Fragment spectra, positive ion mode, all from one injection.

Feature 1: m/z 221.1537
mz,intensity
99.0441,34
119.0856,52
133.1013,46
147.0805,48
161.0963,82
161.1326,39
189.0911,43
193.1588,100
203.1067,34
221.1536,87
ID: The ion is C14H21O2+. tR 7.6 min.
Peak formulas, by exact mass: 99.0441: C5H7O2+ (C9H14 lost) | 119.0856: C9H11+ (C5H10O2 lost) | 133.1013: C10H13+ (C4H8O2 lost) | 147.0805: C10H11O+ (C4H10O lost) | 161.0963: C11H13O+ (C3H8O lost) | 161.1326: C12H17+ (C2H4O2 lost) | 193.1588: C13H21O+ (CO lost) | 221.1536: precursor

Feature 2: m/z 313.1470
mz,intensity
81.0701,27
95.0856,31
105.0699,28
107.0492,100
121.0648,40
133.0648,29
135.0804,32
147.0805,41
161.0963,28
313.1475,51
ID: The ion is C16H25O4S+. tR 7.6 min.
Peak formulas, by exact mass: 81.0701: C6H9+ | 95.0856: C7H11+ | 105.0699: C8H9+ | 107.0492: C7H7O+ | 121.0648: C8H9O+ (C8H16O3S lost) | 133.0648: C9H9O+ (C7H16O3S lost) | 135.0804: C9H11O+ (C7H14O3S lost) | 147.0805: C10H11O+ (C6H14O3S lost) | 161.0963: C11H13O+ (C5H12O3S lost) | 313.1475: precursor

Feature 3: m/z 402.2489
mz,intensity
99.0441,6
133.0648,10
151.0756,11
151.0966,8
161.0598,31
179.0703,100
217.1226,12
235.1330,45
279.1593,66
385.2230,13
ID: C20H36NO7+; most likely C20H32O7 as [M+NH4]+. No structure assigned. tR 7.6 min.
Peak formulas, by exact mass: 99.0441: C5H7O2+ | 133.0648: C9H9O+ | 151.0756: C9H11O2+ | 151.0966: C6H15O4+ | 161.0598: C10H9O2+ | 179.0703: C10H11O3+ | 217.1226: C14H17O2+ (C6H19NO5 lost) | 385.2230: C20H33O7+ (NH3 lost)

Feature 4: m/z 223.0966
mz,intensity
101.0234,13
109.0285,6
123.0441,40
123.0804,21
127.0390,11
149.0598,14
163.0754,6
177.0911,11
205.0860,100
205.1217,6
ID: The ion is C12H15O4+. tR 7.6 min.
Peak formulas, by exact mass: 101.0234: C4H5O3+ (C8H10O lost) | 109.0285: C6H5O2+ (C6H10O2 lost) | 123.0441: C7H7O2+ (C5H8O2 lost) | 123.0804: C8H11O+ (C4H4O3 lost) | 127.0390: C6H7O3+ (C6H8O lost) | 149.0598: C9H9O2+ (C3H6O2 lost) | 163.0754: C10H11O2+ (C2H4O2 lost) | 177.0911: C11H13O2+ (CH2O2 lost) | 205.0860: C12H13O3+ (H2O lost)

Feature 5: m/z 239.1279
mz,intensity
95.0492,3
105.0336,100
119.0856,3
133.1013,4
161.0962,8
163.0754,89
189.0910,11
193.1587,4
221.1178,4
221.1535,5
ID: C13H19O4+; most likely C13H18O4 as [M+H]+. No structure assigned. Likely class: Benzene and substituted derivatives. tR 7.6 min.
Peak formulas, by exact mass: 105.0336: C7H5O+ (C6H14O3 lost) | 161.0962: C11H13O+ (C2H6O3 lost) | 163.0754: C10H11O2+ (C3H8O2 lost) | 189.0910: C12H13O2+ (CH6O2 lost)

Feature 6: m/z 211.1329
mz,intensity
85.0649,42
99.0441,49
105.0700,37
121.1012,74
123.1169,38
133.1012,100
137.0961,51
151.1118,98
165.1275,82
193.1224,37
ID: The ion is C12H19O3+. tR 7.6 min.
Peak formulas, by exact mass: 85.0649: C5H9O+ (C7H10O2 lost) | 99.0441: C5H7O2+ (C7H12O lost) | 105.0700: C8H9+ (C4H10O3 lost) | 123.1169: C9H15+ (C3H4O3 lost) | 133.1012: C10H13+ (C2H6O3 lost) | 137.0961: C9H13O+ (C3H6O2 lost) | 151.1118: C10H15O+ (C2H4O2 lost) | 165.1275: C11H17O+ (CH2O2 lost) | 193.1224: C12H17O2+ (H2O lost)

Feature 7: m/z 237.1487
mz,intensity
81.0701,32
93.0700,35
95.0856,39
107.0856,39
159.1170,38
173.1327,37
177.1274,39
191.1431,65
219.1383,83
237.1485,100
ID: Level 3: related to the [M+H]+ ion of Damsin, C=C1C(=O)OC2C1CCC(C)C1CCC(=O)C12C, with -C (-12.0000 Da). That gives C14H20O3 ([M+H]+). The formula is firmer than the structure. tR 7.7 min.
Peak formulas, by exact mass: 81.0701: C6H9+ (C8H12O3 lost) | 93.0700: C7H9+ (C7H12O3 lost) | 95.0856: C7H11+ (C7H10O3 lost) | 107.0856: C8H11+ (C6H10O3 lost) | 159.1170: C12H15+ (C2H6O3 lost) | 173.1327: C13H17+ (CH2O2 + H2O lost) | 177.1274: C12H17O+ (C2H4O2 lost) | 191.1431: C13H19O+ (CH2O2 lost) | 219.1383: C14H19O2+ (H2O lost) | 237.1485: precursor

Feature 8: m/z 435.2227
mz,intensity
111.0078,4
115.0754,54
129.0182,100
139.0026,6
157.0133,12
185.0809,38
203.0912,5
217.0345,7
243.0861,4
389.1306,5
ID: C20H35O10+; most likely C20H34O10 as [M+H]+. No structure assigned. Likely class: Carboxylic acids and derivatives. tR 7.7 min.
Peak formulas, by exact mass: 111.0078: C5H3O3+ | 115.0754: C6H11O2+ | 129.0182: C5H5O4+ | 157.0133: C6H5O5+ | 185.0809: C9H13O4+ | 203.0912: C9H15O5+ | 217.0345: C8H9O7+ | 243.0861: C11H15O6+ (C9H20O4 lost)

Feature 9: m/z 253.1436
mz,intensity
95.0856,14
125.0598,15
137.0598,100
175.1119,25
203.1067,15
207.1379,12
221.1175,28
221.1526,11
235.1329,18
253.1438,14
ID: The ion is C14H21O4+. tR 7.7 min.
Peak formulas, by exact mass: 95.0856: C7H11+ (C7H10O4 lost) | 125.0598: C7H9O2+ (C7H12O2 lost) | 137.0598: C8H9O2+ (C6H12O2 lost) | 175.1119: C12H15O+ (C2H6O3 lost) | 203.1067: C13H15O2+ (CH6O2 lost) | 207.1379: C13H19O2+ (CH2O2 lost) | 221.1175: C13H17O3+ (CH4O lost) | 235.1329: C14H19O3+ (H2O lost) | 253.1438: precursor

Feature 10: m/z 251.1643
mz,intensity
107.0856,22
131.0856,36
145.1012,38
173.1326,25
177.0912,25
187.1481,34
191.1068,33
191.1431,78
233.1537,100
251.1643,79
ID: C15H23O3+; most likely C15H22O3 as [M+H]+. No structure assigned. tR 7.7 min.
Peak formulas, by exact mass: 107.0856: C8H11+ (C7H12O3 lost) | 131.0856: C10H11+ (C5H12O3 lost) | 145.1012: C11H13+ (C4H10O3 lost) | 173.1326: C13H17+ (C2H6O3 lost) | 177.0912: C11H13O2+ (C4H10O lost) | 187.1481: C14H19+ (CH2O2 + H2O lost) | 191.1068: C12H15O2+ (C3H8O lost) | 191.1431: C13H19O+ (C2H4O2 lost) | 233.1537: C15H21O2+ (H2O lost) | 251.1643: precursor

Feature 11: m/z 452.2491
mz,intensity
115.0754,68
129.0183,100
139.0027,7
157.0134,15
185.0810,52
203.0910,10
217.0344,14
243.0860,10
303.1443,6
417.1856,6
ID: C20H38NO10+; most likely C20H34O10 as [M+NH4]+. No structure assigned. Likely class: Carboxylic acids and derivatives. tR 7.7 min.
Peak formulas, by exact mass: 115.0754: C6H11O2+ | 129.0183: C5H5O4+ | 157.0134: C6H5O5+ | 185.0810: C9H13O4+ | 203.0910: C9H15O5+ | 217.0344: C8H9O7+ | 243.0860: C11H15O6+ | 303.1443: C14H23O7+ (C6H15NO3 lost)

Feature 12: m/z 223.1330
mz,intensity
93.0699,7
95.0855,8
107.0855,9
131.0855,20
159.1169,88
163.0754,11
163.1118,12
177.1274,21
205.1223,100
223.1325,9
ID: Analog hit: parthenolide | C=C1C(=O)OC2C1CCC(C)=CCCC1(C)OC21 | [M+H]+ | delta -26.0157 | -C2H2. Formula C13H18O3, [M+H]+. Probably C2H2 fewer; the site is not known. The link is tentative. tR 7.7 min.
Peak formulas, by exact mass: 93.0699: C7H9+ (C6H10O3 lost) | 95.0855: C7H11+ (C6H8O3 lost) | 107.0855: C8H11+ (C5H8O3 lost) | 131.0855: C10H11+ (C3H8O3 lost) | 159.1169: C12H15+ (CH2O2 + H2O lost) | 163.0754: C10H11O2+ (C3H8O lost) | 163.1118: C11H15O+ (C2H4O2 lost) | 177.1274: C12H17O+ (CH2O2 lost) | 205.1223: C13H17O2+ (H2O lost) | 223.1325: precursor

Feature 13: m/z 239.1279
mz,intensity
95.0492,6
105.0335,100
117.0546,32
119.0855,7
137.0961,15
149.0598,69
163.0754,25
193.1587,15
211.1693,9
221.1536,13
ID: C13H19O4+; most likely C13H18O4 as [M+H]+. No structure assigned. Likely class: Benzene and substituted derivatives. tR 7.7 min.
Peak formulas, by exact mass: 95.0492: C6H7O+ (C7H12O3 lost) | 105.0335: C7H5O+ (C6H14O3 lost) | 117.0546: C5H9O3+ (C8H10O lost) | 119.0855: C9H11+ (C4H8O4 lost) | 137.0961: C9H13O+ (C4H6O3 lost) | 149.0598: C9H9O2+ (C4H10O2 lost) | 163.0754: C10H11O2+ (C3H8O2 lost)

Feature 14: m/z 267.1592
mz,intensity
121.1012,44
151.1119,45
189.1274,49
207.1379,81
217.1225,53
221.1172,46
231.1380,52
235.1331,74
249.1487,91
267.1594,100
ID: The ion is C15H23O4+. tR 7.7 min.
Peak formulas, by exact mass: 151.1119: C10H15O+ (C5H8O3 lost) | 189.1274: C13H17O+ (C2H6O3 lost) | 207.1379: C13H19O2+ (C2H4O2 lost) | 217.1225: C14H17O2+ (CH6O2 lost) | 221.1172: C13H17O3+ (C2H6O lost) | 231.1380: C15H19O2+ (2 H2O lost) | 235.1331: C14H19O3+ (CH4O lost) | 249.1487: C15H21O3+ (H2O lost) | 267.1594: precursor

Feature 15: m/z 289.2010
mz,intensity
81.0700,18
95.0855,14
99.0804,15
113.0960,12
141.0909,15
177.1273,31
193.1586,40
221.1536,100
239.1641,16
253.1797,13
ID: C15H29O5+; most likely C15H28O5 as [M+H]+. No structure assigned. tR 7.7 min.
Peak formulas, by exact mass: 81.0700: C6H9+ | 95.0855: C7H11+ (C8H18O5 lost) | 99.0804: C6H11O+ (C9H18O4 lost) | 113.0960: C7H13O+ (C8H16O4 lost) | 141.0909: C8H13O2+ (C7H16O3 lost) | 177.1273: C12H17O+ (C3H12O4 lost) | 193.1586: C13H21O+ (C2H8O4 lost) | 221.1536: C14H21O2+ (CH8O3 lost) | 239.1641: C14H23O3+ (CH6O2 lost) | 253.1797: C15H25O3+ (2 H2O lost)

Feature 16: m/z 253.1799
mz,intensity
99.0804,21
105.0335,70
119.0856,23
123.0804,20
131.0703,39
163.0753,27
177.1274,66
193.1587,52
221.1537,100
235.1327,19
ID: C15H25O3+; most likely C15H24O3 as [M+H]+. No structure assigned. tR 7.8 min.
Peak formulas, by exact mass: 99.0804: C6H11O+ (C9H14O2 lost) | 105.0335: C7H5O+ (C8H20O2 lost) | 119.0856: C9H11+ (C6H14O3 lost) | 123.0804: C8H11O+ (C7H14O2 lost) | 131.0703: C6H11O3+ (C9H14 lost) | 177.1274: C12H17O+ (C3H8O2 lost) | 193.1587: C13H21O+ (C2H4O2 lost) | 221.1537: C14H21O2+ (CH4O lost)

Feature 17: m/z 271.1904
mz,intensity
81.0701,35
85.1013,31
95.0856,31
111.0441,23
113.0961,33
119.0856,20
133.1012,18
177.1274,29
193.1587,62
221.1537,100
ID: C15H27O4+; most likely C15H26O4 as [M+H]+. No structure assigned. tR 7.8 min.
Peak formulas, by exact mass: 81.0701: C6H9+ (C9H18O4 lost) | 85.1013: C6H13+ (C9H14O4 lost) | 95.0856: C7H11+ (C8H16O4 lost) | 111.0441: C6H7O2+ (C9H20O2 lost) | 113.0961: C7H13O+ (C8H14O3 lost) | 119.0856: C9H11+ (C6H16O4 lost) | 133.1012: C10H13+ (C5H14O4 lost) | 177.1274: C12H17O+ (C3H10O3 lost) | 193.1587: C13H21O+ (C2H6O3 lost) | 221.1537: C14H21O2+ (CH6O2 lost)

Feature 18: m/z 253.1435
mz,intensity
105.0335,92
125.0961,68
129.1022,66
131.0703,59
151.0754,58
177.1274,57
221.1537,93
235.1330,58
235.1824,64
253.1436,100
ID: Best formula C14H20O4 as [M+H]+; not identified further. tR 7.8 min.
Peak formulas, by exact mass: 105.0335: C7H5O+ (C7H16O3 lost) | 125.0961: C8H13O+ (C6H8O3 lost) | 131.0703: C6H11O3+ (C8H10O lost) | 151.0754: C9H11O2+ (C5H10O2 lost) | 177.1274: C12H17O+ (C2H4O3 lost) | 235.1330: C14H19O3+ (H2O lost) | 253.1436: precursor

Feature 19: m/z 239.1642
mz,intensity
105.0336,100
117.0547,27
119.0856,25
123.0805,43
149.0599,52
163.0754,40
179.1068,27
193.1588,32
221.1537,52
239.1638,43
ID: The ion is C14H23O3+. tR 7.8 min.
Peak formulas, by exact mass: 105.0336: C7H5O+ (C7H18O2 lost) | 117.0547: C5H9O3+ (C9H14 lost) | 119.0856: C9H11+ (C5H12O3 lost) | 123.0805: C8H11O+ (C6H12O2 lost) | 179.1068: C11H15O2+ (C3H8O lost) | 193.1588: C13H21O+ (CH2O2 lost) | 221.1537: C14H21O2+ (H2O lost) | 239.1638: precursor

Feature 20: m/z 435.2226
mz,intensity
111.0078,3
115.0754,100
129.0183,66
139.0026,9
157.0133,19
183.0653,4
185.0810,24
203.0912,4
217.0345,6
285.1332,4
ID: C20H35O10+; most likely C20H34O10 as [M+H]+. No structure assigned. Likely class: Carboxylic acids and derivatives. tR 7.8 min.
Peak formulas, by exact mass: 115.0754: C6H11O2+ | 129.0183: C5H5O4+ | 157.0133: C6H5O5+ | 185.0810: C9H13O4+ | 203.0912: C9H15O5+ | 217.0345: C8H9O7+ | 285.1332: C14H21O6+ (C6H14O4 lost)

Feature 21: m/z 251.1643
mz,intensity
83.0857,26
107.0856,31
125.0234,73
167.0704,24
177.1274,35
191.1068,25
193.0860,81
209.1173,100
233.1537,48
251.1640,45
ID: The ion is C15H23O3+. tR 7.8 min.
Peak formulas, by exact mass: 83.0857: C6H11+ (C9H12O3 lost) | 107.0856: C8H11+ (C7H12O3 lost) | 125.0234: C6H5O3+ (C9H18 lost) | 167.0704: C9H11O3+ (C6H12 lost) | 177.1274: C12H17O+ (C3H6O2 lost) | 191.1068: C12H15O2+ (C3H8O lost) | 193.0860: C11H13O3+ (C4H10 lost) | 209.1173: C12H17O3+ (C3H6 lost) | 233.1537: C15H21O2+ (H2O lost) | 251.1640: precursor

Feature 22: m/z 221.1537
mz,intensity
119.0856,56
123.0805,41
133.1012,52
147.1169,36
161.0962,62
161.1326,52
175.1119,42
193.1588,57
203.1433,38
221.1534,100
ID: The ion is C14H21O2+. tR 7.8 min.
Peak formulas, by exact mass: 119.0856: C9H11+ (C5H10O2 lost) | 123.0805: C8H11O+ (C6H10O lost) | 133.1012: C10H13+ (C4H8O2 lost) | 147.1169: C11H15+ (C3H6O2 lost) | 161.0962: C11H13O+ (C3H8O lost) | 161.1326: C12H17+ (C2H4O2 lost) | 175.1119: C12H15O+ (C2H6O lost) | 193.1588: C13H21O+ (CO lost) | 203.1433: C14H19O+ (H2O lost) | 221.1534: precursor

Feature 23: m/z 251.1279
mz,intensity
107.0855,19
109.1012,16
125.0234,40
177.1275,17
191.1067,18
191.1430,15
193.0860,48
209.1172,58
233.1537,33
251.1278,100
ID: The ion is C14H19O4+. tR 7.8 min.
Peak formulas, by exact mass: 107.0855: C8H11+ (C6H8O4 lost) | 109.1012: C8H13+ (C6H6O4 lost) | 125.0234: C6H5O3+ (C8H14O lost) | 177.1275: C12H17O+ (C2H2O3 lost) | 191.1067: C12H15O2+ (C2H4O2 lost) | 193.0860: C11H13O3+ (C3H6O lost) | 209.1172: C12H17O3+ (C2H2O lost) | 251.1278: precursor

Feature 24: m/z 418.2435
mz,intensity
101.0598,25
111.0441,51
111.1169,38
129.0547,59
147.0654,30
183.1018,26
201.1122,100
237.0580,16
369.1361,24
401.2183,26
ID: The ion is C20H36NO8+. tR 7.8 min.
Peak formulas, by exact mass: 101.0598: C5H9O2+ | 111.0441: C6H7O2+ | 111.1169: C8H15+ | 129.0547: C6H9O3+ | 147.0654: C6H11O4+ | 183.1018: C10H15O3+ | 201.1122: C10H17O4+ | 401.2183: C20H33O8+ (NH3 lost)

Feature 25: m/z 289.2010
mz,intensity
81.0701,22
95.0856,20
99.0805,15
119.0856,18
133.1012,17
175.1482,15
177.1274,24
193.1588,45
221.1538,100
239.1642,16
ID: C15H29O5+; most likely C15H28O5 as [M+H]+. No structure assigned. tR 7.8 min.
Peak formulas, by exact mass: 81.0701: C6H9+ | 95.0856: C7H11+ (C8H18O5 lost) | 99.0805: C6H11O+ (C9H18O4 lost) | 119.0856: C9H11+ (C6H18O5 lost) | 133.1012: C10H13+ (C5H16O5 lost) | 175.1482: C13H19+ (C2H10O5 lost) | 177.1274: C12H17O+ (C3H12O4 lost) | 193.1588: C13H21O+ (C2H8O4 lost) | 221.1538: C14H21O2+ (CH8O3 lost) | 239.1642: C14H23O3+ (CH6O2 lost)

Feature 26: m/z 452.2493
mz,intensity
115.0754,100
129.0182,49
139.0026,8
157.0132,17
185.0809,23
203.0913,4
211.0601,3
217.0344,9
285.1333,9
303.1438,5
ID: C20H38NO10+; most likely C20H34O10 as [M+NH4]+. No structure assigned. Likely class: Carboxylic acids and derivatives. tR 7.8 min.
Peak formulas, by exact mass: 115.0754: C6H11O2+ | 129.0182: C5H5O4+ | 157.0132: C6H5O5+ | 185.0809: C9H13O4+ | 203.0913: C9H15O5+ | 217.0344: C8H9O7+ | 303.1438: C14H23O7+ (C6H15NO3 lost)

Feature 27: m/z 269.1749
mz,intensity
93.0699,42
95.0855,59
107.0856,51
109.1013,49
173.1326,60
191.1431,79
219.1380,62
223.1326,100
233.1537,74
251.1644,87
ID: C15H25O4+; most likely C15H24O4 as [M+H]+. No structure assigned. tR 7.9 min.
Peak formulas, by exact mass: 93.0699: C7H9+ (C8H16O4 lost) | 95.0855: C7H11+ (C8H14O4 lost) | 107.0856: C8H11+ (C7H14O4 lost) | 109.1013: C8H13+ (C7H12O4 lost) | 173.1326: C13H17+ (C2H8O4 lost) | 191.1431: C13H19O+ (C2H6O3 lost) | 219.1380: C14H19O2+ (CH6O2 lost) | 223.1326: C13H19O3+ (C2H6O lost) | 233.1537: C15H21O2+ (2 H2O lost) | 251.1644: C15H23O3+ (H2O lost)

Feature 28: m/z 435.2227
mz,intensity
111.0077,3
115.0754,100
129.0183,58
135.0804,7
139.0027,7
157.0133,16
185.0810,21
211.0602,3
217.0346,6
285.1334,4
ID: C20H35O10+; most likely C20H34O10 as [M+H]+. No structure assigned. tR 7.9 min.
Peak formulas, by exact mass: 115.0754: C6H11O2+ | 129.0183: C5H5O4+ | 135.0804: C9H11O+ | 157.0133: C6H5O5+ | 185.0810: C9H13O4+ | 217.0346: C8H9O7+

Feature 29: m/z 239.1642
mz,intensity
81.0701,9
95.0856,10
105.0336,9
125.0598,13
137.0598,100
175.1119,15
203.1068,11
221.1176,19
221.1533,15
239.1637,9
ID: The ion is C14H23O3+. tR 7.9 min.
Peak formulas, by exact mass: 81.0701: C6H9+ (C8H14O3 lost) | 95.0856: C7H11+ (C7H12O3 lost) | 105.0336: C7H5O+ (C7H18O2 lost) | 125.0598: C7H9O2+ (C7H14O lost) | 137.0598: C8H9O2+ (C6H14O lost) | 175.1119: C12H15O+ (C2H8O2 lost) | 221.1533: C14H21O2+ (H2O lost) | 239.1637: precursor

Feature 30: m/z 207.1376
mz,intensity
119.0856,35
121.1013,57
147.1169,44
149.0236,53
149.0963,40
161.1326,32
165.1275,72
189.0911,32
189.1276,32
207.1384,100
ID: The ion is C13H19O2+. tR 8.0 min.
Peak formulas, by exact mass: 119.0856: C9H11+ (C4H8O2 lost) | 147.1169: C11H15+ (C2H4O2 lost) | 149.0963: C10H13O+ (C3H6O lost) | 161.1326: C12H17+ (CH2O2 lost) | 165.1275: C11H17O+ (C2H2O lost) | 189.1276: C13H17O+ (H2O lost) | 207.1384: precursor
Candidates for C13H18O2 [M+H]+, with the chance of each: 4-Oxo-b-ionone, CC(=O)C=CC1=C(C)C(=O)CCC1(C)C (0.11) | 3,5,5-trimethyl-4-[(E)-3-oxobut-1-enyl]cyclohex-2-en-1-one, CC(=O)C=CC1C(C)=CC(=O)CC1(C)C (0.06) | something else (0.83)

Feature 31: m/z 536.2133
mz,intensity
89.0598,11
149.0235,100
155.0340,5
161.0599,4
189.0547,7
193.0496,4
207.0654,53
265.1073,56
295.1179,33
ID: C26H34NO11+; most likely C26H30O11 as [M+NH4]+. No structure assigned. tR 8.0 min.
Peak formulas, by exact mass: 89.0598: C4H9O2+ | 149.0235: C8H5O3+ | 155.0340: C7H7O4+ | 161.0599: C10H9O2+ | 189.0547: C11H9O3+ | 207.0654: C11H11O4+ | 265.1073: C14H17O5+ | 295.1179: C15H19O6+

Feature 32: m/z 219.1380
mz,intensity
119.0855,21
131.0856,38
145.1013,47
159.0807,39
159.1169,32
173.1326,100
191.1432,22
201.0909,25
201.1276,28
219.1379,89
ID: The ion is C14H19O2+. tR 8.0 min.
Peak formulas, by exact mass: 119.0855: C9H11+ (C5H8O2 lost) | 131.0856: C10H11+ (C4H8O2 lost) | 145.1013: C11H13+ (C3H6O2 lost) | 159.0807: C11H11O+ (C3H8O lost) | 159.1169: C12H15+ (C2H4O2 lost) | 173.1326: C13H17+ (CH2O2 lost) | 191.1432: C13H19O+ (CO lost) | 201.1276: C14H17O+ (H2O lost) | 219.1379: precursor

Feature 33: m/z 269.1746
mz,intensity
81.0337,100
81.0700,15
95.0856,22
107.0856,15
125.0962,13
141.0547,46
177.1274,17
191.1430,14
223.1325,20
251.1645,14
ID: The ion is C15H25O4+. tR 8.0 min.
Peak formulas, by exact mass: 81.0337: C5H5O+ (C10H20O3 lost) | 81.0700: C6H9+ (C9H16O4 lost) | 95.0856: C7H11+ (C8H14O4 lost) | 107.0856: C8H11+ (C7H14O4 lost) | 125.0962: C8H13O+ (C7H12O3 lost) | 141.0547: C7H9O3+ (C8H16O lost) | 177.1274: C12H17O+ (C3H8O3 lost) | 191.1430: C13H19O+ (C2H6O3 lost) | 223.1325: C13H19O3+ (C2H6O lost) | 251.1645: C15H23O3+ (H2O lost)

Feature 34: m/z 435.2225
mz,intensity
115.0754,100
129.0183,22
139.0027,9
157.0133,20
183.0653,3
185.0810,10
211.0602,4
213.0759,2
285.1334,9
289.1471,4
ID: C20H35O10+; most likely C20H34O10 as [M+H]+. No structure assigned. Likely class: Carboxylic acids and derivatives. tR 8.0 min.
Peak formulas, by exact mass: 115.0754: C6H11O2+ | 129.0183: C5H5O4+ | 157.0133: C6H5O5+ | 185.0810: C9H13O4+ | 285.1334: C14H21O6+ (C6H14O4 lost)

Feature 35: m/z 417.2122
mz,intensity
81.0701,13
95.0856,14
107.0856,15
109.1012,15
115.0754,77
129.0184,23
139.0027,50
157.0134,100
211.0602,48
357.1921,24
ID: The ion is C20H33O9+. Likely class: Carboxylic acids and derivatives. tR 8.0 min.
Peak formulas, by exact mass: 81.0701: C6H9+ | 95.0856: C7H11+ | 107.0856: C8H11+ | 109.1012: C8H13+ | 115.0754: C6H11O2+ | 129.0184: C5H5O4+ | 157.0134: C6H5O5+ | 211.0602: C10H11O5+

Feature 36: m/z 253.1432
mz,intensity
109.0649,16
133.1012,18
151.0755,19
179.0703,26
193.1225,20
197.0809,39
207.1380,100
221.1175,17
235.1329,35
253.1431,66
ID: C14H21O4+; most likely C14H20O4 as [M+H]+. No structure assigned. tR 8.0 min.
Peak formulas, by exact mass: 109.0649: C7H9O+ (C7H12O3 lost) | 133.1012: C10H13+ (C4H8O4 lost) | 151.0755: C9H11O2+ (C5H10O2 lost) | 179.0703: C10H11O3+ (C4H10O lost) | 193.1225: C12H17O2+ (C2H4O2 lost) | 197.0809: C10H13O4+ (C4H8 lost) | 207.1380: C13H19O2+ (CH2O2 lost) | 221.1175: C13H17O3+ (CH4O lost) | 235.1329: C14H19O3+ (H2O lost) | 253.1431: precursor

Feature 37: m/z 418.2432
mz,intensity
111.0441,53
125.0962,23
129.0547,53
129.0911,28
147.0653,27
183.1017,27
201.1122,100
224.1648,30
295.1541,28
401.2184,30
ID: The ion is C20H36NO8+. tR 8.0 min.
Peak formulas, by exact mass: 111.0441: C6H7O2+ | 125.0962: C8H13O+ | 129.0547: C6H9O3+ | 129.0911: C7H13O2+ | 147.0653: C6H11O4+ | 183.1017: C10H15O3+ | 201.1122: C10H17O4+ | 224.1648: C13H22NO2+ (C7H14O6 lost) | 401.2184: C20H33O8+ (NH3 lost)

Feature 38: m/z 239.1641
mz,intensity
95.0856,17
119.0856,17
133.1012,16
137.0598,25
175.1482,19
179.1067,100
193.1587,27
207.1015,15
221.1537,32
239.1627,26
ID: The ion is C14H23O3+. tR 8.0 min.
Peak formulas, by exact mass: 95.0856: C7H11+ (C7H12O3 lost) | 119.0856: C9H11+ (C5H12O3 lost) | 133.1012: C10H13+ (C4H10O3 lost) | 137.0598: C8H9O2+ (C6H14O lost) | 175.1482: C13H19+ (CH2O2 + H2O lost) | 179.1067: C11H15O2+ (C3H8O lost) | 193.1587: C13H21O+ (CH2O2 lost) | 221.1537: C14H21O2+ (H2O lost) | 239.1627: precursor

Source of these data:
Source given for the study: environmental samples
Acquired on: Q Exactive
Study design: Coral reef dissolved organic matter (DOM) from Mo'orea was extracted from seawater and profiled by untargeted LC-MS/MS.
Method: Q Exactive LC-MS/MS, PPL extract
Material: seawater DOM (PPL extract)
Setting: coral reef, Mo'orea
Project: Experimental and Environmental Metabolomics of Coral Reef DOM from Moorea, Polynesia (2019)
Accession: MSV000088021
